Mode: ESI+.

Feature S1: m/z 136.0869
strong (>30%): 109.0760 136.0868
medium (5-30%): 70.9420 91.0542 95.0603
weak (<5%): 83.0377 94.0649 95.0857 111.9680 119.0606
Main product ions: 109.0760 C6H9N2+, 95.0603 C5H7N2+. Ion formula C7H10N3+; adduct and structure open. Confidence 1.00. Elutes at 6.2 min.

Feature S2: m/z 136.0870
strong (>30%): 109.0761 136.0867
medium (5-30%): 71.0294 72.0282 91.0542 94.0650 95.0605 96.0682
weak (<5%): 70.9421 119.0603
Peaks explained: 119.0603 C7H7N2+, 109.0761 C6H9N2+, 95.0605 C5H7N2+, 94.0650 C6H8N+. Ion formula C7H10N3+; adduct and structure open. Confidence 1.00. Elutes at 6.7 min.

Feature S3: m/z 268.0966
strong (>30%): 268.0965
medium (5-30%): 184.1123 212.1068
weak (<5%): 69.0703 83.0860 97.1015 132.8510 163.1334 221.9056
Fragment formulas: 212.1068 C14H14NO+, 184.1123 C13H14N+. Best ion formula, uncertain: C16H14NO3+. Likely class: Coumarins and derivatives. Confidence 0.86. Elutes at 7.0 min.

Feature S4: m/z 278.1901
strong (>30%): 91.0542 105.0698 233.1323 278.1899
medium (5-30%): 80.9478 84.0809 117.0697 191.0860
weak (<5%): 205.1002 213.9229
Fragment formulas: 233.1323 C18H17+, 91.0542 C7H7+. Ion formula C20H24N+; adduct and structure open. Likely class: Dibenzocycloheptenes. Confidence 1.00. Elutes at 7.3 min.

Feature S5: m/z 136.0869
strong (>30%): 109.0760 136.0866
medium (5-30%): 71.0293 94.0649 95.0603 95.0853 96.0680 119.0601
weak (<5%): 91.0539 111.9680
Assigned ions: 119.0601 C7H7N2+, 109.0760 C6H9N2+, 95.0603 C5H7N2+, 94.0649 C6H8N+. Ion formula C7H10N3+; adduct and structure open. Confidence 1.00. Elutes at 7.6 min.

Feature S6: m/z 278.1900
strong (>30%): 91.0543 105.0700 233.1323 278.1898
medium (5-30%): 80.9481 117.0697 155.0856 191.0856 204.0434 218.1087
Peaks explained: 233.1323 C18H17+, 105.0700 C8H9+, 91.0543 C7H7+. Ion formula C20H24N+; adduct and structure open. Likely class: Dibenzocycloheptenes. Confidence 1.00. Elutes at 7.8 min.

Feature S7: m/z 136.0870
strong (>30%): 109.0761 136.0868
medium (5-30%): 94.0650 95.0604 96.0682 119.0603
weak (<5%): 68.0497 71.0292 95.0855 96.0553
Main product ions: 119.0603 C7H7N2+, 109.0761 C6H9N2+, 96.0553 C4H6N3+, 95.0604 C5H7N2+, 94.0650 C6H8N+, 68.0497 C4H6N+. Ion formula C7H10N3+; adduct and structure open. Confidence 1.00. Elutes at 8.1 min.

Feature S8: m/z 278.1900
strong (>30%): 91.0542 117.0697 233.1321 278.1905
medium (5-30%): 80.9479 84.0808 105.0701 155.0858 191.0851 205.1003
Assigned ions: 233.1321 C18H17+, 191.0851 C15H11+, 117.0697 C9H9+, 105.0701 C8H9+, 91.0542 C7H7+, 84.0808 C5H10N+. Ion formula C20H24N+; adduct and structure open. Likely class: Dibenzocycloheptenes. Confidence 1.00. Elutes at 8.3 min.

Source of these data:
MS platform: Q Exactive
Preparation in this study: Cultures extracted with solvent; analysed by C18 reversed-phase UHPLC on a Thermo Q Exactive in positive mode.
Method: C18 RP-UHPLC positive, Q Exactive
Run type: standard
Data set: cheese cultures - Jan 2018
Keywords: cheese, bacteria, fungi, untargeted
